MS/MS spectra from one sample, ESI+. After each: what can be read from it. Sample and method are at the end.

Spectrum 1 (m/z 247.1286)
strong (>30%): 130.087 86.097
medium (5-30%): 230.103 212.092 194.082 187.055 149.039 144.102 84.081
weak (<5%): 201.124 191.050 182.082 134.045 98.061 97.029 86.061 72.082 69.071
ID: Likely formula C10H18N2O5 ([M+H]+, ion C10H19N2O5+). Confidence 0.98. Elutes at 222 s.
Peak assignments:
  230.103 = C10H16NO5+ (loss of NH3)
  212.092 = C10H14NO4+ (loss of H2O + NH3)
  194.082 = C10H12NO3+ (loss of 2 H2O + NH3)
  144.102 = C7H14NO2+ (loss of C3H5NO3)
  130.087 = C6H12NO2+ (loss of C4H7NO3)
  86.097 = C5H12N+ (loss of C5H7NO5)
  86.061 = C4H8NO+ (loss of C6H11NO4)
  84.081 = C5H10N+ (loss of C5H9NO5)
Structure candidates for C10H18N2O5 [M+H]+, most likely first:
  8% Leu-Asp, CC(C)CC(N)C(=O)NC(CC(=O)O)C(=O)O
  5% Ile-Asp, CCC(C)C(N)C(=O)NC(CC(=O)O)C(=O)O
  87% none of these

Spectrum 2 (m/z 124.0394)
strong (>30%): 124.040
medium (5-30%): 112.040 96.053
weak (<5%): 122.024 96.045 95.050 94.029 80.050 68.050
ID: Ion formula C6H6NO2+; adduct and structure open. Confidence 0.92. Elutes at 223 s.
Peak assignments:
  124.040 = C6H6NO2+ (precursor)
  96.045 = C5H6NO+ (loss of CO)
  94.029 = C5H4NO+ (loss of CH2O)
  80.050 = C5H6N+ (loss of CO2)
  68.050 = C4H6N+ (loss of C2O2)

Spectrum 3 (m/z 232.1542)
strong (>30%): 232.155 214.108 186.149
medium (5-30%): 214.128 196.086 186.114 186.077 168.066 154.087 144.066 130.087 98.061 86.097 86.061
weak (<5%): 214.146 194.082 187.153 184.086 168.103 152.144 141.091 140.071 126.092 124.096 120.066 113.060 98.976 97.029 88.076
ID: Ion formula C11H22NO4+; adduct and structure open. Likely class: Carboxylic acids and derivatives. Confidence 1.00. Elutes at 223 s.
Peak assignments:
  232.155 = C11H22NO4+ (precursor)
  186.149 = C10H20NO2+ (loss of CH2O2)
  186.114 = C9H16NO3+ (loss of C2H6O)
  154.087 = C8H12NO2+ (loss of C3H10O2)
  144.066 = C6H10NO3+ (loss of C5H12O)
  130.087 = C6H12NO2+ (loss of C5H10O2)
  98.061 = C5H8NO+ (loss of C6H14O3)
  86.097 = C5H12N+ (loss of C6H10O4)
  86.061 = C4H8NO+ (loss of C7H14O3)

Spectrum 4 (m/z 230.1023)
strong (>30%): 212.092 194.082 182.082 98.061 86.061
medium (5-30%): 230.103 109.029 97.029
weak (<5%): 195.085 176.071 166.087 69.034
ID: Ion formula C10H16NO5+; adduct and structure open. Confidence 1.00. Elutes at 224 s.
Peak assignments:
  230.103 = C10H16NO5+ (precursor)
  212.092 = C10H14NO4+ (loss of H2O)
  194.082 = C10H12NO3+ (loss of 2 H2O)
  182.082 = C9H12NO3+ (loss of CH4O2)
  109.029 = C6H5O2+ (loss of C4H11NO3)
  98.061 = C5H8NO+ (loss of C5H8O4)
  97.029 = C5H5O2+ (loss of C5H11NO3)
  86.061 = C4H8NO+ (loss of C6H8O4)

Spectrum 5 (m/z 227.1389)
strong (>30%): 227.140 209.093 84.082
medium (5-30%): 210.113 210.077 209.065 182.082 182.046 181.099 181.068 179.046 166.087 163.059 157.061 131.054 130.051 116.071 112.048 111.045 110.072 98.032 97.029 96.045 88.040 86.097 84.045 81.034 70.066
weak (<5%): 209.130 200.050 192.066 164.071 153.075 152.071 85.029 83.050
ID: Likely formula C11H18N2O3 ([M+H]+, ion C11H19N2O3+). Confidence 0.95. Elutes at 224 s.
Peak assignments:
  227.140 = C11H19N2O3+ (precursor)
  210.113 = C11H16NO3+ (loss of NH3)
  209.130 = C11H17N2O2+ (loss of H2O)
  182.082 = C9H12NO3+ (loss of C2H7N)
  181.099 = C9H13N2O2+ (loss of C2H6O)
  166.087 = C9H12NO2+ (loss of C2H7NO)
  164.071 = C9H10NO2+ (loss of C2H9NO)
  157.061 = C6H9N2O3+ (loss of C5H10)
  152.071 = C8H10NO2+ (loss of C3H9NO)
  130.051 = C5H8NO3+ (loss of C6H11N)
  116.071 = C5H10NO2+ (loss of C6H9NO)
  111.045 = C6H7O2+ (loss of C5H12N2O)
  97.029 = C5H5O2+ (loss of C6H14N2O)
  96.045 = C5H6NO+ (loss of C6H13NO2)
  88.040 = C3H6NO2+ (loss of C8H13NO)
  86.097 = C5H12N+ (loss of C6H7NO3)
  85.029 = C4H5O2+ (loss of C7H14N2O)
  84.082 = C5H10N+ (loss of C6H9NO3)
  84.045 = C4H6NO+ (loss of C7H13NO2)
  83.050 = C5H7O+ (loss of C6H12N2O2)
  81.034 = C5H5O+ (loss of C6H14N2O2)
  70.066 = C4H8N+ (loss of C7H11NO3)

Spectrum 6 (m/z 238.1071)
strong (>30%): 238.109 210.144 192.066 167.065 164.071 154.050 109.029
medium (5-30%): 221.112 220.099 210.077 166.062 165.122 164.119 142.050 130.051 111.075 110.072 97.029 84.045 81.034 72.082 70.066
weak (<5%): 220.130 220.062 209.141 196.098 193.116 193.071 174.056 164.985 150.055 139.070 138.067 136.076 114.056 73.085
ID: Ion formula C12H16NO4+; adduct and structure open. Confidence 0.99. Elutes at 225 s.
Peak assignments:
  238.109 = C12H16NO4+ (precursor)
  210.077 = C10H12NO4+ (loss of C2H4)
  192.066 = C10H10NO3+ (loss of C2H6O)
  164.071 = C9H10NO2+ (loss of C3H6O2)
  154.050 = C7H8NO3+ (loss of C5H8O)
  142.050 = C6H8NO3+ (loss of C6H8O)
  130.051 = C5H8NO3+ (loss of C7H8O)
  114.056 = C5H8NO2+ (loss of C7H8O2)
  109.029 = C6H5O2+ (loss of C6H11NO2)
  97.029 = C5H5O2+ (loss of C7H11NO2)
  84.045 = C4H6NO+ (loss of C8H10O3)
  81.034 = C5H5O+ (loss of C7H11NO3)
  72.082 = C4H10N+ (loss of C8H6O4)
  70.066 = C4H8N+ (loss of C8H8O4)

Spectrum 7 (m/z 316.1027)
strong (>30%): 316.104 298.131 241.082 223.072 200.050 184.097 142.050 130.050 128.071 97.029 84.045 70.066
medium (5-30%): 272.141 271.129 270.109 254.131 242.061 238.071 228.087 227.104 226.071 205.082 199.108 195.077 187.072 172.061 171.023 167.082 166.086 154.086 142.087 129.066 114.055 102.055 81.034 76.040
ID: C13H18NO8+ fits the precursor and fragments; [M+H]+ of C13H17NO8. Structure not assigned. Elutes at 225 s.
Peak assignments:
  316.104 = C13H18NO8+ (precursor)
  238.071 = C11H12NO5+ (loss of C2H6O3)
  228.087 = C10H14NO5+ (loss of C3H4O3)
  184.097 = C9H14NO3+ (loss of C4H4O5)
  172.061 = C7H10NO4+ (loss of C6H8O4)
  166.086 = C9H12NO2+ (loss of C4H6O6)
  154.086 = C8H12NO2+ (loss of C5H6O6)
  142.087 = C7H12NO2+ (loss of C6H6O6)
  142.050 = C6H8NO3+ (loss of C7H10O5)
  130.050 = C5H8NO3+ (loss of C8H10O5)
  128.071 = C6H10NO2+ (loss of C7H8O6)
  114.055 = C5H8NO2+
  102.055 = C4H8NO2+
  97.029 = C5H5O2+
  84.045 = C4H6NO+
  81.034 = C5H5O+
  76.040 = C2H6NO2+
  70.066 = C4H8N+

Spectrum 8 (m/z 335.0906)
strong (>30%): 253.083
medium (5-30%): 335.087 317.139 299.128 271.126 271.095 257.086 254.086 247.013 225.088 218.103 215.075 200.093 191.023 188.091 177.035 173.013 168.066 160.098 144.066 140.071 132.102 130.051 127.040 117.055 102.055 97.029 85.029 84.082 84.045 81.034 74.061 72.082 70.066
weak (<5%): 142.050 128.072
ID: Formula C12H18N2O7S ([M+H]+), rings plus double bonds: 5. No structure assigned. Elutes at 225 s.
Peak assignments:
  271.095 = C11H15N2O6+ (loss of CH4OS)
  253.083 = C11H13N2O5+ (loss of CH6O2S)
  225.088 = C10H13N2O4+ (loss of C2H6O3S)
  218.103 = C9H16NO5+ (loss of C3H3NO2S)
  215.075 = C10H15O3S+ (loss of C2H4N2O4)
  200.093 = C9H14NO4+ (loss of C3H5NO3S)
  173.013 = C3H9O6S+ (loss of C9H10N2O)
  168.066 = C8H10NO3+ (loss of C4H9NO4S)
  160.098 = C7H14NO3+ (loss of C5H5NO4S)
  144.066 = C6H10NO3+ (loss of C6H9NO4S)
  142.050 = C6H8NO3+ (loss of C6H11NO4S)
  140.071 = C7H10NO2+ (loss of C5H9NO5S)
  132.102 = C6H14NO2+
  130.051 = C5H8NO3+
  128.072 = C6H10NO2+
  127.040 = C6H7O3+
  117.055 = C5H9O3+
  102.055 = C4H8NO2+
  97.029 = C5H5O2+
  85.029 = C4H5O2+
  84.082 = C5H10N+
  84.045 = C4H6NO+
  81.034 = C5H5O+
  74.061 = C3H8NO+
  72.082 = C4H10N+
  70.066 = C4H8N+

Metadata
Source given for the study: cereal vinegar sediment (food)
Mass spectrometer: Q Exactive HF-X
Run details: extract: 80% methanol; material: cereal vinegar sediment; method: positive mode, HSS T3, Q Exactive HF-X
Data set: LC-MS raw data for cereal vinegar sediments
